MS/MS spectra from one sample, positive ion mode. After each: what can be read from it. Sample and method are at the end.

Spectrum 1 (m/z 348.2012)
203.1284 <999> = C10H19O4+, 125.0965 <663> = C8H13O+, 97.1013 <421> = C7H13+, 331.1751 <234> = C16H27O7+ (loss of NH3), 107.0856 <189> = C8H11+, 135.0808 <177> = C9H11O+, 153.0913 <146> = C9H13O2+, 299.1490 <139> = C15H23O6+ (loss of CH7NO), 111.0443 <134> = C6H7O2+, 204.1315 <123>, 157.1222 <122> = C9H17O2+, 69.0338 <116> = C4H5O+, 83.0857 <99> = C6H11+, 55.0547 <93> = C4H7+, 109.1015 <92> = C8H13+, 171.1014 <76> = C9H15O3+, 332.1775 <72>, 93.0700 <45> = C7H9+, 189.1127 <44> = C9H17O4+, 317.1598 <42> = C15H25O7+ (loss of CH5N), 81.0700 <40> = C6H9+, 129.0549 <35>, 95.0855 <31>, 185.1172 <30>, 311.8148 <25>, 80.9480 <25>, 79.0545 <23>, 296.0575 <22>
What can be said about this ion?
Likely formula C16H26O7 ([M+NH4]+, ion C16H30NO7+). Estimated probability 0.99. Elutes at 3.6 min.
Ranked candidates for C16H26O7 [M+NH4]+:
  COC(=O)CCCCCCCC(=O)OC1COC2C(O)COC12 (in silico): 0.12
  not listed: 0.88

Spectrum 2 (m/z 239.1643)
239.1641 <999> = C14H23O3+ (precursor), 165.0913 <846> = C10H13O2+ (loss of C4H10O), 121.1015 <618> = C9H13+, 211.1701 <573> = C13H23O2+ (loss of CO), 163.0755 <557>, 81.0701 <529> = C6H9+, 175.1487 <509> = C13H19+ (loss of CH2O2 + H2O), 105.0336 <442> = C7H5O+, 95.0855 <439> = C7H11+, 59.0496 <383> = C3H7O+, 57.0340 <377> = C3H5O+, 221.1535 <366> = C14H21O2+ (loss of H2O), 93.0700 <342> = C7H9+, 123.0808 <323> = C8H11O+, 105.0701 <283> = C8H9+, 119.0858 <278> = C9H11+, 135.1172 <276> = C10H15+, 147.1171 <244> = C11H15+ (loss of C3H8O3), 109.1014 <229> = C8H13+, 71.0495 <145> = C4H7O+, 83.0856 <142> = C6H11+, 97.0648 <140> = C6H9O+, 69.0702 <140> = C5H9+, 57.0704 <128> = C4H9+, 107.0859 <123> = C8H11+, 133.1015 <117> = C10H13+, 163.1120 <110> = C11H15O+ (loss of C3H8O2), 79.0544 <104> = C6H7+
Identity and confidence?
Ion formula C14H23O3+; adduct and structure open. Estimated probability 0.99. Elutes at 3.8 min.

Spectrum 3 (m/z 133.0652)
55.0184 <999> = C3H3O+ (loss of C6H6), 115.0545 <821> = C9H7+ (loss of H2O), 133.0652 <542> = C9H9O+ (precursor), 105.0701 <292> = C8H9+ (loss of CO), 91.0543 <92> = C7H7+ benzyl/tropylium, 86.0965 <88>, 116.0579 <83>, 89.0021 <76>, 103.0544 <60> = C8H7+ (loss of CH2O), 98.0074 <56>, 79.0545 <50> = C6H7+ from *c1ccccc1, 87.0999 <37>, 88.0216 <29>, 106.0733 <27>, 56.0217 <27>, 117.9599 <27>
Best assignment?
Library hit: cinnamaldehyde; C9H8O; [M+H]+; O=CC=Cc1ccccc1. Class: Phenylpropanoids and polyketides > Cinnamaldehydes. Elutes at 3.4 min.

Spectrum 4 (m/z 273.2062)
95.0856 <999> = C7H11+, 109.1014 <707> = C8H13+, 237.1851 <689> = C15H25O2+ (loss of 2 H2O), 81.0701 <581> = C6H9+, 121.1017 <399> = C9H13+, 135.1173 <396> = C10H15+, 121.0289 <345>, 225.1487 <341> = C13H21O3+ (loss of C2H8O), 97.0651 <301> = C6H9O+, 201.1644 <278> = C15H21+ (loss of H8O4), 196.1422 <276>, 228.1960 <260>, 67.0546 <259> = C5H7+, 83.0858 <257> = C6H11+, 161.1326 <256> = C12H17+, 198.0956 <251>, 93.0700 <243> = C7H9+, 213.1856 <239> = C13H25O2+ (loss of C2H4O2), 119.0858 <233> = C9H11+, 107.0857 <215> = C8H11+, 71.0495 <136> = C4H7O+, 145.1015 <133> = C11H13+, 175.1484 <129> = C13H19+ (loss of C2H10O4), 163.1121 <120>, 137.1333 <109> = C10H17+, 85.0650 <106> = C5H9O+, 79.0545 <105> = C6H7+, 238.1884 <104>
Annotation?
Ion formula C15H29O4+; adduct and structure open. This ion alone may not settle the call. Estimated probability 0.96. Elutes at 4.2 min.

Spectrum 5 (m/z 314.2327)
85.0285 <999> = C4H5O2+, 314.2327 <356> = C17H32NO4+ (precursor), 153.1276 <128> = C10H17O+, 60.0812 <108> = C3H10N+, 255.1595 <85> = C14H23O4+ (loss of C3H9N), 69.0702 <65> = C5H9+, 81.0701 <64> = C6H9+, 109.1015 <54> = C8H13+, 135.1172 <47> = C10H15+, 86.0319 <44>, 95.0856 <41> = C7H11+, 111.1171 <33>, 144.1023 <30>, 93.0700 <22>
What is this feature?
Level 3: CAR 10:1 | C17H31NO4 | [M+H]+. Elutes at 3.5 min.

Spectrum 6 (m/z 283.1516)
283.1518 <999> = C13H24NaO5+ (precursor), 95.0856 <143> = C7H11+, 81.0700 <142> = C6H9+, 83.0856 <74> = C6H11+, 69.0701 <72> = C5H9+, 97.1014 <69> = C7H13+, 109.1015 <64> = C8H13+, 67.0546 <62> = C5H7+, 265.1789 <59>, 71.0494 <57> = C4H7O+, 111.0807 <51> = C7H11O+, 85.0649 <47> = C5H9O+, 121.1011 <47> = C9H13+, 91.0543 <47> = C7H7+, 145.1014 <42> = C11H13+, 95.0494 <40> = C6H7O+, 206.1247 <40>, 148.8558 <38>, 120.1291 <35>, 261.1031 <35>, 154.1208 <35>, 60.0448 <34>, 68.9676 <32>, 64.0558 <30>, 60.0102 <29>
Annotation?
Ion formula C13H24NaO5+; adduct and structure open. This ion alone may not settle the call. Estimated probability 0.94. Elutes at 3.9 min.

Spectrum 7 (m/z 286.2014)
113.0599 <999> = C6H9O2+, 226.2169 <192>, 233.1537 <111> = C15H21O2+ (loss of 2 H2O + NH3), 251.1644 <79> = C15H23O3+ (loss of H2O + NH3), 269.1752 <74> = C15H25O4+ (loss of NH3), 205.1587 <58> = C14H21O+ (loss of CH7NO3), 81.0701 <42> = C6H9+, 95.0857 <39>, 253.1797 <35>, 85.0650 <34>, 131.0859 <34>, 151.1121 <33>, 69.0339 <30>, 109.0650 <30>, 251.2008 <29>, 88.0757 <29>, 225.1841 <28>, 135.0808 <25>, 97.0650 <25>, 67.0546 <22>, 95.0492 <22>, 193.1224 <22>, 80.9482 <21>, 133.1017 <21>, 238.7495 <21>, 135.0909 <21>, 119.0858 <21>, 111.0442 <20>
Best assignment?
Ion formula C15H28NO4+; adduct and structure open. Estimated probability 1.00. Elutes at 4.2 min.

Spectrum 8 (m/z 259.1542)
245.1384 <999> = C12H21O5+ (loss of CH2), 121.1014 <740> = C9H13+, 163.1119 <360> = C11H15O+ (loss of C2H8O4), 227.1281 <344> = C12H19O4+ (loss of CH4O), 139.1122 <317> = C9H15O+, 95.0856 <232> = C7H11+, 135.1172 <197> = C10H15+, 81.0701 <183> = C6H9+, 145.1017 <169> = C11H13+, 93.0699 <165> = C7H9+, 181.1225 <136> = C11H17O2+ (loss of C2H6O3), 191.1072 <135> = C12H15O2+ (loss of CH8O3), 223.1694 <130>, 246.1419 <122>, 69.0702 <122> = C5H9+, 107.0857 <121> = C8H11+, 147.1171 <71> = C11H15+, 123.1172 <68> = C9H15+, 119.0860 <65> = C9H11+, 79.0544 <60> = C6H7+, 85.0650 <60> = C5H9O+, 97.0649 <60> = C6H9O+, 185.1175 <54> = C10H17O3+ (loss of C3H6O2), 163.1480 <51> = C12H19+ (loss of CH4O5), 161.1327 <49> = C12H17+ (loss of CH6O5), 214.1812 <49>, 225.1491 <48>, 89.0235 <47> = C3H5O3+
What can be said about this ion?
Likely formula C13H22O5 ([M+H]+, ion C13H23O5+). Estimated probability 0.93. Elutes at 3.6 min.

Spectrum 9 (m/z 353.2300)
265.1776 <999> = C14H26NaO3+ (loss of C4H8O2), 353.2298 <703> = C18H34NaO5+ (precursor), 266.1808 <258>, 123.0420 <141> = C5H8NaO2+, 125.0213 <77> = C4H6NaO3+, 90.9768 <75>, 251.0093 <74>, 335.2183 <68>, 251.1617 <63> = C13H24NaO3+, 132.9873 <61>, 80.9481 <60>, 265.1410 <52> = C13H22NaO4+ (loss of C5H12O), 193.1207 <50> = C10H18NaO2+, 80.0233 <48>, 308.9004 <45>, 109.1014 <44> = C8H13+, 264.7991 <44>, 241.2142 <42>, 182.1916 <40>, 83.8896 <37>, 244.0789 <37>, 331.9165 <36>, 172.7897 <36>, 51.8972 <34>, 113.9364 <33>
What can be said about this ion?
Likely formula C18H34O5 ([M+Na]+, ion C18H34NaO5+). Estimated probability 0.94. Elutes at 4.2 min.

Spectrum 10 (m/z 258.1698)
227.1278 <999> = C12H19O4+ (loss of CH5N), 163.1118 <373> = C11H15O+ (loss of C2H9NO3), 135.1173 <210> = C10H15+, 228.1311 <177>, 113.0600 <134> = C6H9O2+, 223.1694 <127>, 95.0856 <120> = C7H11+, 81.0701 <107> = C6H9+, 121.1014 <103> = C9H13+, 145.1016 <94> = C11H13+, 107.0857 <88> = C8H11+, 93.0700 <79> = C7H9+, 181.1226 <75> = C11H17O2+ (loss of C2H7NO2), 74.0603 <73>, 83.0857 <67> = C6H11+, 241.1436 <62> = C13H21O4+ (loss of NH3), 119.0859 <60> = C9H11+, 79.0544 <53> = C6H7+, 67.0546 <53> = C5H7+, 164.1154 <53>, 209.1182 <46> = C12H17O3+ (loss of CH7NO), 109.1014 <32>, 69.0702 <31>, 243.1420 <25>, 224.1721 <23>, 97.1013 <23>, 55.0183 <22>, 96.0891 <20>
Which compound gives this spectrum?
Likely formula C13H20O4 ([M+NH4]+, ion C13H24NO4+). Estimated probability 0.96. Elutes at 4.2 min.

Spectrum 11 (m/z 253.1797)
235.1693 <999> = C15H23O2+ (loss of H2O), 95.0856 <937> = C7H11+, 81.0701 <811> = C6H9+, 253.1802 <707> = C15H25O3+ (precursor), 95.0492 <590> = C6H7O+, 109.1015 <456> = C8H13+, 93.0700 <415> = C7H9+, 67.0545 <381> = C5H7+, 57.0340 <325> = C3H5O+, 97.0650 <313> = C6H9O+, 83.0856 <310> = C6H11+, 107.0857 <281> = C8H11+, 121.1014 <270> = C9H13+, 133.1015 <266> = C10H13+, 91.0542 <260> = C7H7+, 69.0703 <259> = C5H9+, 236.1728 <236>, 79.0544 <236> = C6H7+, 85.0649 <215>, 97.1012 <210> = C7H13+, 71.0495 <192> = C4H7O+, 119.0860 <192> = C9H11+, 135.0810 <187>, 236.2004 <165>, 85.1013 <121> = C6H13+, 55.0547 <121> = C4H7+, 175.1485 <118>, 131.0860 <117> = C10H11+
Identity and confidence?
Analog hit: FA 18:3;O | [M+H]+ | delta -42.0470 | -C3H6. Formula C15H24O3, [M+H]+. The scaffold is a hypothesis. Elutes at 4.1 min.

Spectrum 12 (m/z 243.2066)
180.1752 <999> = C12H22N+ (loss of CH5NO2), 95.0856 <735> = C7H11+, 161.1324 <543> = C12H17+ (loss of CH10N2O2), 107.0858 <492> = C8H11+, 93.0700 <476> = C7H9+, 81.0700 <467> = C6H9+, 208.1698 <467> = C13H22NO+ (loss of H2O + NH3), 67.0546 <399> = C5H7+, 110.0967 <330> = C7H12N+, 124.1125 <327> = C8H14N+, 109.1015 <322> = C8H13+, 226.1804 <304> = C13H24NO2+ (loss of NH3), 79.0544 <279> = C6H7+, 243.2071 <273> = C13H27N2O2+ (precursor), 99.0806 <262> = C6H11O+, 209.1543 <235>, 97.1013 <152> = C7H13+, 113.0599 <151> = C6H9O2+, 179.1436 <149> = C12H19O+ (loss of CH8N2O), 163.1484 <146> = C12H19+ (loss of CH8N2O2), 71.0858 <139> = C5H11+, 71.0495 <128> = C4H7O+, 96.0809 <128> = C6H10N+, 83.0858 <128> = C6H11+, 123.0807 <125> = C8H11O+, 121.1014 <125> = C9H13+, 119.0859 <123> = C9H11+, 189.1280 <118>
Which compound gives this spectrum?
Ion formula C13H27N2O2+; adduct and structure open. Estimated probability 0.92. Elutes at 3.9 min.
Ranked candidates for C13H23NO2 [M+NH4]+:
  12-cyanododecanoic acid, N#CCCCCCCCCCCCC(=O)O: 0.32
  not listed: 0.68

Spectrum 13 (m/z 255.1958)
149.1327 <999> = C11H17+, 237.1850 <985> = C15H25O2+ (loss of H2O), 71.0495 <463> = C4H7O+, 109.1014 <420> = C8H13+, 219.1746 <336> = C15H23O+ (loss of 2 H2O), 121.1014 <325> = C9H13+, 89.0599 <303>, 107.0857 <279> = C8H11+, 95.0856 <261> = C7H11+, 125.0965 <253> = C8H13O+, 237.1480 <199>, 147.1173 <195>, 93.0700 <180> = C7H9+, 232.9285 <169>, 57.0704 <167> = C4H9+, 69.0702 <158> = C5H9+, 123.1171 <107> = C9H15+, 81.0701 <96> = C6H9+, 67.0545 <95> = C5H7+, 133.1017 <86> = C10H13+, 55.0547 <85> = C4H7+, 255.1953 <84> = C15H27O3+ (precursor), 123.0809 <75> = C8H11O+, 135.1171 <72> = C10H15+, 155.0316 <68>, 151.1124 <67> = C10H15O+, 219.1384 <66>, 175.1483 <63> = C13H19+ (loss of C2H8O3)
What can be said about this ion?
Ion formula C15H27O3+; adduct and structure open. Estimated probability 1.00. Elutes at 3.5 min.

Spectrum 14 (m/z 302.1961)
249.1487 <999> = C15H21O3+ (loss of 2 H2O + NH3), 267.1590 <783> = C15H23O4+ (loss of H2O + NH3), 175.1121 <466> = C12H15O+, 231.1380 <395> = C15H19O2+ (loss of H9NO3), 121.1015 <267> = C9H13+, 147.1173 <137> = C11H15+, 81.0700 <133> = C6H9+, 95.0856 <129> = C7H11+, 203.1435 <105> = C14H19O+ (loss of CH9NO4), 269.1748 <95>, 111.0808 <94> = C7H11O+, 249.1844 <91>, 109.1014 <85> = C8H13+, 180.1020 <84>, 268.1626 <83>, 250.1517 <80>, 91.0542 <79> = C7H7+, 207.1384 <77> = C13H19O2+ (loss of C2H9NO3), 83.0856 <76> = C6H11+, 149.1327 <74> = C11H17+, 261.1467 <71>, 90.9767 <70>, 193.1228 <67> = C12H17O2+, 93.0698 <65> = C7H9+, 198.9861 <63>, 137.0964 <61> = C9H13O+, 149.0964 <61> = C10H13O+, 141.8721 <60>
Best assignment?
Likely formula C15H24O5 ([M+NH4]+, ion C15H28NO5+). Estimated probability 0.92. Elutes at 3.8 min.

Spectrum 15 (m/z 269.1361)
269.1362 <999> = C12H22NaO5+ (precursor), 95.0856 <203> = C7H11+, 81.0701 <180> = C6H9+, 107.0856 <96> = C8H11+, 251.1645 <88>, 233.1536 <84>, 113.0963 <77> = C7H13O+, 83.0857 <74> = C6H11+, 163.0758 <67> = C10H11O2+, 80.9480 <67>, 141.0914 <63> = C8H13O2+, 85.0649 <59> = C5H9O+, 79.0545 <58> = C6H7+, 135.0031 <58>, 69.0703 <57> = C5H9+, 135.0808 <56> = C9H11O+, 173.1326 <56>, 109.1014 <55> = C8H13+, 251.2013 <50>, 133.1017 <49> = C10H13+, 193.8506 <46>, 237.2738 <45>, 99.0807 <44> = C6H11O+, 131.0862 <42> = C10H11+, 151.8980 <40>, 139.0757 <40> = C8H11O2+, 93.0699 <38> = C7H9+, 71.0860 <38> = C5H11+
Identity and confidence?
Ion formula C12H22NaO5+; adduct and structure open. This ion alone may not settle the call. Estimated probability 0.97. Elutes at 3.8 min.

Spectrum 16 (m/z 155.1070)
109.1014 <999> = C8H13+ (loss of CH2O2), 67.0546 <452> = C5H7+ (loss of C4H8O2), 114.0552 <262>, 113.9640 <254>, 95.0856 <178> = C7H11+ (loss of C2H4O2), 72.9374 <166>, 81.0700 <157> = C6H9+ (loss of C3H6O2), 58.0656 <134>, 131.9746 <132>, 69.0703 <104> = C5H9+ (loss of C4H6O2), 99.0442 <87> = C5H7O2+ (loss of C4H8), 110.1048 <83>, 71.0494 <78> = C4H7O+ (loss of C5H8O), 99.0804 <74> = C6H11O+ (loss of C3H4O), 95.0492 <63> = C6H7O+ (loss of C3H8O), 110.0604 <53>, 115.9642 <53>, 137.0966 <51> = C9H13O+ (loss of H2O), 114.0917 <47>, 83.0857 <44> = C6H11+ (loss of C3H4O2), 109.0649 <42> = C7H9O+ (loss of C2H6O), 110.0716 <38>, 86.0966 <26>, 93.0699 <26>, 57.0340 <25>, 155.1070 <25> = C9H15O2+ (precursor), 90.9476 <24>, 68.0579 <24>
Identity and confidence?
Likely formula C9H14O2 ([M+H]+, ion C9H15O2+). Estimated probability 0.93. Elutes at 4.0 min.

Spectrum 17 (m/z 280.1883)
280.1880 <999> = C14H27NNaO3+ (precursor), 95.0857 <125> = C7H11+, 85.0650 <108> = C5H9O+, 239.1251 <107>, 121.1015 <102> = C9H13+, 57.0704 <101> = C4H9+, 109.1015 <97> = C8H13+, 69.0703 <95> = C5H9+, 90.9767 <94>, 133.1018 <57> = C10H13+, 93.0701 <55> = C7H9+, 81.0701 <54> = C6H9+, 193.1204 <53> = C10H18NaO2+ (loss of C4H9NO), 83.0858 <53> = C6H11+, 263.1646 <50>, 80.9481 <49>, 125.0212 <45> = C4H6NaO3+, 263.2010 <42>, 85.1013 <41> = C6H13+, 135.1173 <41> = C10H15+, 67.0546 <39> = C5H7+, 82.9451 <38>, 245.2268 <34>, 97.1013 <33> = C7H13+, 107.0858 <33> = C8H11+, 153.0529 <32> = C6H10NaO3+, 55.0548 <31> = C4H7+, 147.1172 <30> = C11H15+
Annotation?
Ion formula C14H27NNaO3+; adduct and structure open. This ion alone may not settle the call. Estimated probability 0.97. Elutes at 4.5 min.

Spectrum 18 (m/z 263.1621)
263.1620 <999> = C14H24NaO3+ (precursor), 133.0653 <37> = C9H9O+, 95.0855 <18> = C7H11+, 135.0038 <11>, 93.0701 <11> = C7H9+, 135.0109 <10>, 81.0703 <9> = C6H9+, 135.1175 <9> = C10H15+, 222.8323 <9>, 134.0680 <8>, 107.0857 <8> = C8H11+, 149.1139 <8>, 123.9163 <8>, 126.0554 <8>, 75.0822 <8>, 63.9754 <7>, 50.0389 <6>
Annotation?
Ion formula C14H24NaO3+; adduct and structure open. This ion alone may not settle the call. Estimated probability 0.97. Elutes at 4.4 min.

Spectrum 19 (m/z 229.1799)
95.0856 <999> = C7H11+, 109.1014 <868> = C8H13+, 229.1800 <746> = C13H25O3+ (precursor), 83.0857 <626> = C6H11+, 81.0701 <462> = C6H9+, 175.1485 <290> = C13H19+ (loss of 3 H2O), 165.1640 <256> = C12H21+ (loss of CH2O2 + H2O), 69.0702 <240> = C5H9+, 135.1172 <226> = C10H15+ (loss of C3H10O3), 67.0546 <173> = C5H7+, 97.1013 <173> = C7H13+, 123.1171 <163> = C9H15+, 57.0704 <135> = C4H9+, 111.0807 <122> = C7H11O+, 133.1016 <122> = C10H13+ (loss of C3H12O3), 93.0700 <117> = C7H9+, 55.0547 <116> = C4H7+, 147.1172 <105> = C11H15+ (loss of C2H10O3), 71.0495 <92> = C4H7O+, 212.2380 <90>, 183.1752 <85> = C12H23O+ (loss of CH2O2), 119.0858 <80>, 110.1048 <75>, 85.0650 <73> = C5H9O+, 62.0605 <73>, 97.0651 <72> = C6H9O+, 71.0858 <67> = C5H11+, 107.0856 <66> = C8H11+
What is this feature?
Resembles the [M+H-H2O]+ spectrum of Dodecanedioic acid (O=C(O)CCCCCCCCCCC(=O)O, m/z 213.1485); the precursor differs by +CH4. Ion formula C13H25O3+. The link is tentative. Elutes at 4.4 min.

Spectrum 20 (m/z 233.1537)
121.0652 <999> = C8H9O+, 83.0857 <300> = C6H11+, 233.1537 <293> = C15H21O2+ (precursor), 215.1434 <280> = C15H19O+ (loss of H2O), 93.0700 <135> = C7H9+, 122.0686 <110>, 135.0807 <94> = C9H11O+ (loss of C6H10O), 102.0552 <91>, 95.0856 <67> = C7H11+, 123.0808 <65> = C8H11O+, 55.0548 <57> = C4H7+, 216.1468 <53>, 173.0963 <47> = C12H13O+ (loss of C3H8O), 81.0701 <45> = C6H9+, 105.0700 <45> = C8H9+, 111.0808 <44> = C7H11O+, 97.0651 <27>, 159.0805 <26>, 91.0543 <26>, 119.0860 <25>, 131.0859 <24>, 132.0659 <23>, 84.0891 <23>, 189.0872 <23>, 145.1019 <22>, 107.0857 <22>
What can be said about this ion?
Ion formula C15H21O2+; adduct and structure open. Estimated probability 1.00. Elutes at 4.4 min.

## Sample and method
Organism: Mus musculus
Instrument: Q Exactive
Run details: material: blood plasma; time: 10 weeks
Title: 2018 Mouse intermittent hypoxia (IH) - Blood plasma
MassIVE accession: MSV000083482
